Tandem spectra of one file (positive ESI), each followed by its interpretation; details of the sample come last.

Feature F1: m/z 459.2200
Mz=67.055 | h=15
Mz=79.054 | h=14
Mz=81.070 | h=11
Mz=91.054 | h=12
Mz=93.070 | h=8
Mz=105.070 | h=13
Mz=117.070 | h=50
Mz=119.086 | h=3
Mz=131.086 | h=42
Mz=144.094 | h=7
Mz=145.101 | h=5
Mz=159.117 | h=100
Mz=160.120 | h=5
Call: Tentative composition C22H35O10+. RT = 5.1 min.
Peak assignments: 67.055: C5H7+; 79.054: C6H7+; 81.070: C6H9+; 91.054: C7H7+; 93.070: C7H9+; 105.070: C8H9+; 117.070: C9H9+; 131.086: C10H11+; 145.101: C11H13+; 159.117: C12H15+

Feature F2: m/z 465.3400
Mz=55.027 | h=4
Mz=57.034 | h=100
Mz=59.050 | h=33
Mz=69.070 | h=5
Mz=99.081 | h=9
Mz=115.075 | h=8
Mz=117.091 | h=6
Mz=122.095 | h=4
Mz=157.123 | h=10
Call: Composition C24H49O8+; not identified further. RT = 5.6 min.
Peak assignments: 57.034: C3H5O+; 59.050: C3H7O+; 69.070: C5H9+; 99.081: C6H11O+; 115.075: C6H11O2+; 117.091: C6H13O2+; 157.123: C9H17O2+

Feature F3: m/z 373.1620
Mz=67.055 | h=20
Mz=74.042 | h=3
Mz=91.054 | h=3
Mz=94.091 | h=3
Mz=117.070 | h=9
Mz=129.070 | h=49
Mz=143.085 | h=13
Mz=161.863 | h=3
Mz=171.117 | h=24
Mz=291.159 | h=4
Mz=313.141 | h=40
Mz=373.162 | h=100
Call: Likely formula C19H26O6 ([M+Na]+, ion C19H26NaO6+). RT = 5.7 min.
Peak assignments: 67.055: C5H7+; 91.054: C7H7+; 117.070: C9H9+; 129.070: C10H9+; 143.085: C11H11+; 171.117: C13H15+; 291.159: C17H23O4+; 313.141: C17H22NaO4+; 373.162: C19H26NaO6+ (precursor)

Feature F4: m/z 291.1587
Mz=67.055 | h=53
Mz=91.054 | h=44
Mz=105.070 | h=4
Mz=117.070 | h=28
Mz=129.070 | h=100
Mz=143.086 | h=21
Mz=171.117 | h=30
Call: Likely formula C17H22O4 ([M+H]+, ion C17H23O4+). RT = 5.7 min.
Peak assignments: 67.055: C5H7+; 91.054: C7H7+; 105.070: C8H9+; 117.070: C9H9+; 129.070: C10H9+; 143.086: C11H11+; 171.117: C13H15+
Chance of each structure for C17H22O4 [M+H]+: [(Z)-5-acetyloxy-7-phenylhept-2-enyl] acetate, CC(=O)OCC=CCC(CCc1ccccc1)OC(C)=O 10%; other 90%

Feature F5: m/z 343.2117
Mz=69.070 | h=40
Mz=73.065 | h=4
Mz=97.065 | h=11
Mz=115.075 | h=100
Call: Precursor ion composition C18H31O6+; no structure assigned. RT = 5.7 min.
Peak assignments: 69.070: C5H9+; 73.065: C4H9O+; 97.065: C6H9O+; 115.075: C6H11O2+

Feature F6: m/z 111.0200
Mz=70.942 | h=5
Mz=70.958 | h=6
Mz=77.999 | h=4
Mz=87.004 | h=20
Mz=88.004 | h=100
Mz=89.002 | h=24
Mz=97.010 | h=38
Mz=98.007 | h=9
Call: Not annotated. RT = 5.8 min

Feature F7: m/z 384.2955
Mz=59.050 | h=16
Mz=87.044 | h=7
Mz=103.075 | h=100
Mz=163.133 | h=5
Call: Likely formula C18H38O7 ([M+NH4]+, ion C18H42NO7+). RT = 5.8 min.
Peak assignments: 59.050: C3H7O+; 87.044: C4H7O2+; 103.075: C5H11O2+; 163.133: C8H19O3+
Chance of each structure for C18H38O7 [M+NH4]+: CCCCOCCOCCOCOCOCCOCCOCCCC (in silico) 21%; other 79%

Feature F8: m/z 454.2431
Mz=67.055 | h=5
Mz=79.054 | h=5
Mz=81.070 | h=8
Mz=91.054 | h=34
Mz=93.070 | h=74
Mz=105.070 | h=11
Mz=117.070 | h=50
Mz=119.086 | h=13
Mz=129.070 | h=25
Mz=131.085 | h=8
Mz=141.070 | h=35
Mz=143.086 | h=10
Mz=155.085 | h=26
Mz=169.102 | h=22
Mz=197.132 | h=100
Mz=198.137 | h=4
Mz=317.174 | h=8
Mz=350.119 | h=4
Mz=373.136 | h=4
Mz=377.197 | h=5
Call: Likely formula C23H32O8 ([M+NH4]+, ion C23H36NO8+). RT = 5.9 min.
Peak assignments: 67.055: C5H7+; 79.054: C6H7+; 81.070: C6H9+; 91.054: C7H7+; 93.070: C7H9+; 105.070: C8H9+; 117.070: C9H9+; 119.086: C9H11+; 129.070: C10H9+; 131.085: C10H11+; 141.070: C11H9+; 143.086: C11H11+; 155.085: C12H11+; 169.102: C13H13+; 197.132: C15H17+; 317.174: C19H25O4+; 377.197: C21H29O6+

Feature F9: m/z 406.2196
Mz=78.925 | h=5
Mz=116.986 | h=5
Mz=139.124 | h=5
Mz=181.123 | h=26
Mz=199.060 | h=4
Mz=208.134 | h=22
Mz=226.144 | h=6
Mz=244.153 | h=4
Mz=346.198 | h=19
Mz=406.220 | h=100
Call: Unassigned. RT = 6.0 min

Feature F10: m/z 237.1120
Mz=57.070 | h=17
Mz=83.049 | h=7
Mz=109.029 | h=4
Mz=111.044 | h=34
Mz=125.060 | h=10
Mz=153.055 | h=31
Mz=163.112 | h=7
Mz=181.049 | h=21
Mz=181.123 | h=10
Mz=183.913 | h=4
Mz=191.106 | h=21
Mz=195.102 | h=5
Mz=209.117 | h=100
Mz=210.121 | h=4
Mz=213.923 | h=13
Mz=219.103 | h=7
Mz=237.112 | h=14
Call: Composition C13H17O4+; not identified further. RT = 6.0 min.
Peak assignments: 57.070: C4H9+; 83.049: C5H7O+; 111.044: C6H7O2+; 125.060: C7H9O2+; 153.055: C8H9O3+; 163.112: C11H15O+; 181.049: C9H9O4+; 181.123: C11H17O2+; 191.106: C12H15O2+; 195.102: C11H15O3+; 209.117: C12H17O3+; 219.103: C13H15O3+; 237.112: C13H17O4+ (precursor)

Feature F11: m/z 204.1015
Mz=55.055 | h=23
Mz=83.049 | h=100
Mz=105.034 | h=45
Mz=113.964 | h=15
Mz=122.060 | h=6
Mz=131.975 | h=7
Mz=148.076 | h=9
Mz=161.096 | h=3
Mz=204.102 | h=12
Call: Composition C12H14NO2+; not identified further. Likely class: Benzene and substituted derivatives. RT = 6.0 min.
Peak assignments: 55.055: C4H7+; 83.049: C5H7O+; 105.034: C7H5O+; 122.060: C7H8NO+; 148.076: C9H10NO+; 204.102: C12H14NO2+ (precursor)

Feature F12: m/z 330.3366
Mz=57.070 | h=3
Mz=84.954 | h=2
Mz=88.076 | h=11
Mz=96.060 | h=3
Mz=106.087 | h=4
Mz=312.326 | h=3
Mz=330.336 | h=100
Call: Composition C20H44NO2+; not identified further. RT = 6.3 min.
Peak assignments: 57.070: C4H9+; 312.326: C20H42NO+; 330.336: C20H44NO2+ (precursor)

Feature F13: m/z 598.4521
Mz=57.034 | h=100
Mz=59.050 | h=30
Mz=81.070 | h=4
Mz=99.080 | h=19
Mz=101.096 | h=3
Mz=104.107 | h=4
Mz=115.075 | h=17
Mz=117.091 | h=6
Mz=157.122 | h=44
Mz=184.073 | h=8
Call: Likely formula C30H60O10 ([M+NH4]+, ion C30H64NO10+). Likely class: Organooxygen compounds. RT = 6.4 min.
Peak assignments: 57.034: C3H5O+; 59.050: C3H7O+; 99.080: C6H11O+; 115.075: C6H11O2+; 117.091: C6H13O2+; 157.122: C9H17O2+
Chance of each structure for C30H60O10 [M+NH4]+: C=CCOCC(C)OCC(C)OCC(C)OCC(C)OCC(C)OCC(C)OCC(C)OCC(C)OCC(C)O (in silico) 18%; C=CCOC(C)COC(C)COC(C)COC(C)COC(C)COC(C)COC(C)COC(C)COC(C)CO (in silico) 5%; other 77%

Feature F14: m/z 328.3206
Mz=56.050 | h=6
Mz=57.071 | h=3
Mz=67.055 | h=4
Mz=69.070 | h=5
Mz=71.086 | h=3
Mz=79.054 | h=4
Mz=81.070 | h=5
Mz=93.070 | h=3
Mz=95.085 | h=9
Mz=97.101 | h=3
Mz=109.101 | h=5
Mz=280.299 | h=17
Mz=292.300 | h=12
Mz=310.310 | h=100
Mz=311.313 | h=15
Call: Likely formula C20H41NO2 ([M+H]+, ion C20H42NO2+). Likely class: Organooxygen compounds. RT = 6.5 min.
Peak assignments: 56.050: C3H6N+; 67.055: C5H7+; 69.070: C5H9+; 79.054: C6H7+; 81.070: C6H9+; 95.085: C7H11+; 109.101: C8H13+; 280.299: C19H38N+; 292.300: C20H38N+; 310.310: C20H40NO+

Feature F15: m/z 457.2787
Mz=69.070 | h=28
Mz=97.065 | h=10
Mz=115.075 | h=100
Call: Composition C24H41O8+; not identified further. Another ion of the same compound would help confirm this. RT = 6.5 min.
Peak assignments: 69.070: C5H9+; 97.065: C6H9O+; 115.075: C6H11O2+

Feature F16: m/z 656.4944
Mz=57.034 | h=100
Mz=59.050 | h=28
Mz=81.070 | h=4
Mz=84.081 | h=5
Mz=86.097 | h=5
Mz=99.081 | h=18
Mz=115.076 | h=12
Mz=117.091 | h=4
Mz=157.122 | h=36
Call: Likely formula C33H66O11 ([M+NH4]+, ion C33H70NO11+). RT = 6.7 min.
Peak assignments: 57.034: C3H5O+; 59.050: C3H7O+; 99.081: C6H11O+; 115.076: C6H11O2+; 117.091: C6H13O2+; 157.122: C9H17O2+
Chance of each structure for C33H66O11 [M+NH4]+: C=CCOCC(C)OCC(C)OCC(C)OCC(C)OCC(C)OCC(C)OCC(C)OCC(C)OCC(C)OCC(C)O (in silico) 10%; C=CCOC(C)COC(C)COC(C)COC(C)COC(C)COC(C)COC(C)COC(C)COC(C)COC(C)CO (in silico) 8%; CCC(C)(C)C(=O)OCC(C)OCC(C)OCC(C)OCC(C)OCC(C)OCC(C)OCC(C)OCC(C)OCC(C)O 3%; C=CCOCCCOCCCOCCCOCCCOCCCOCCCOCCCOCCCOCCCOCC(C)O 3%; other 76%

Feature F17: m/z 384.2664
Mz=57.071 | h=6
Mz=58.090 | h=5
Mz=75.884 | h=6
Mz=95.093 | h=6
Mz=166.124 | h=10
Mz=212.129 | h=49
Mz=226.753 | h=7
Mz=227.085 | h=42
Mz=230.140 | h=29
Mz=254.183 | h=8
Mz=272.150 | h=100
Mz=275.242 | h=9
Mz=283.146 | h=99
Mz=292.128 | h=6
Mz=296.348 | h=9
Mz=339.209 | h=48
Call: Not annotated. RT = 6.7 min

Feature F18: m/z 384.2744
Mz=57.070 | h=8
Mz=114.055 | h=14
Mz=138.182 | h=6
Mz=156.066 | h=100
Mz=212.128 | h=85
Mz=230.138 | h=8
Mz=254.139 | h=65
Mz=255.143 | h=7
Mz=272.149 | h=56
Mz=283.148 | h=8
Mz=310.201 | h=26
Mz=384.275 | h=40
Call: Tentative composition C21H38NO5+. RT = 6.8 min.
Peak assignments: 57.070: C4H9+; 114.055: C5H8NO2+; 156.066: C7H10NO3+; 212.128: C11H18NO3+; 230.138: C11H20NO4+; 254.139: C13H20NO4+; 272.149: C13H22NO5+; 310.201: C17H28NO4+; 384.275: C21H38NO5+ (precursor)

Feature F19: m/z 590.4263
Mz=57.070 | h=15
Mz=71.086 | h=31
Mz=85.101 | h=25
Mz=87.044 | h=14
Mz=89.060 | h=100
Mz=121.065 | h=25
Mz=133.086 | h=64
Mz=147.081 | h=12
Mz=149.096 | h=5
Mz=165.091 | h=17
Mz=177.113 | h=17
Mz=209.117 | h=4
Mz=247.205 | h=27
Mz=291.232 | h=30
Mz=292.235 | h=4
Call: Likely formula C31H56O9 ([M+NH4]+, ion C31H60NO9+). Likely class: Phenol ethers. RT = 6.9 min.
Peak assignments: 57.070: C4H9+; 71.086: C5H11+; 85.101: C6H13+; 87.044: C4H7O2+; 121.065: C8H9O+; 147.081: C10H11O+; 149.096: C10H13O+; 165.091: C10H13O2+; 247.205: C17H27O+; 291.232: C19H31O2+
Chance of each structure for C31H56O9 [M+NH4]+: CCCCCCCCCc1ccc(OCCOCCOCCOCCOCCOCCOCCOCCO)cc1 42%; CCCCCCC(C)(C)c1ccc(OCCOCCOCCOCCOCCOCCOCCOCCO)cc1 7%; CCC(C)CCC(CC)c1ccc(OCCOCCOCCOCCOCCOCCOCCOCCO)cc1 3%; other 48%

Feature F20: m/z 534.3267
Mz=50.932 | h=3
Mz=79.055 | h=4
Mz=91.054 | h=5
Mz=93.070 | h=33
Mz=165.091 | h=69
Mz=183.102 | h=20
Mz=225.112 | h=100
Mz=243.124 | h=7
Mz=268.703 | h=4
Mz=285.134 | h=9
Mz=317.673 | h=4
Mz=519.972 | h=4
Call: Likely formula C26H44O10 ([M+NH4]+, ion C26H48NO10+). RT = 6.9 min.
Peak assignments: 91.054: C7H7+; 93.070: C7H9+; 165.091: C10H13O2+; 183.102: C10H15O3+; 225.112: C12H17O4+; 285.134: C14H21O6+

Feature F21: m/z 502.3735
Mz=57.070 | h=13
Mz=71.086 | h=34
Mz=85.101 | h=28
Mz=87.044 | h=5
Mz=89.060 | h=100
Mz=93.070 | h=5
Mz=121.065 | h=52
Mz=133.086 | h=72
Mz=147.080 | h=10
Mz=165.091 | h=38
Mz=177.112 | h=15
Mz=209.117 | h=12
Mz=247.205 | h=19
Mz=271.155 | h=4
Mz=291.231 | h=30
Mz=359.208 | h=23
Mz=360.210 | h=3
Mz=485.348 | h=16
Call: Composition C27H52NO7+; not identified further. RT = 6.9 min.
Peak assignments: 57.070: C4H9+; 71.086: C5H11+; 85.101: C6H13+; 87.044: C4H7O2+; 93.070: C7H9+; 121.065: C8H9O+; 147.080: C10H11O+; 165.091: C10H13O2+; 209.117: C12H17O3+; 247.205: C17H27O+; 359.208: C18H31O7+; 485.348: C27H49O7+

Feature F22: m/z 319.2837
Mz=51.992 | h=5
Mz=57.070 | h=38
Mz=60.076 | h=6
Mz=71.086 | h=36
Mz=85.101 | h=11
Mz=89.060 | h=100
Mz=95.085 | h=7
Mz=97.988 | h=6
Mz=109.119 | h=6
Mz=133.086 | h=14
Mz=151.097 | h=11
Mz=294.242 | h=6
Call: [M+H]+ of Triethylene Glycol Monododecyl Ether (C18H38O4); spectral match. CCCCCCCCCCCCOCCOCCOCCO Chain isomers are possible. RT = 7.1 min.
Peak assignments: 57.070: C4H9+; 71.086: C5H11+; 85.101: C6H13+; 151.097: C6H15O4+

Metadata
Species: Mus musculus
Instrument: Q Exactive
Preparation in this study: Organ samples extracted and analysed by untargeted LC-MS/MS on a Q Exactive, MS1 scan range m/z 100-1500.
Sex: female
Material: brain
Title: ABX 3D Mouse Plates 22-28
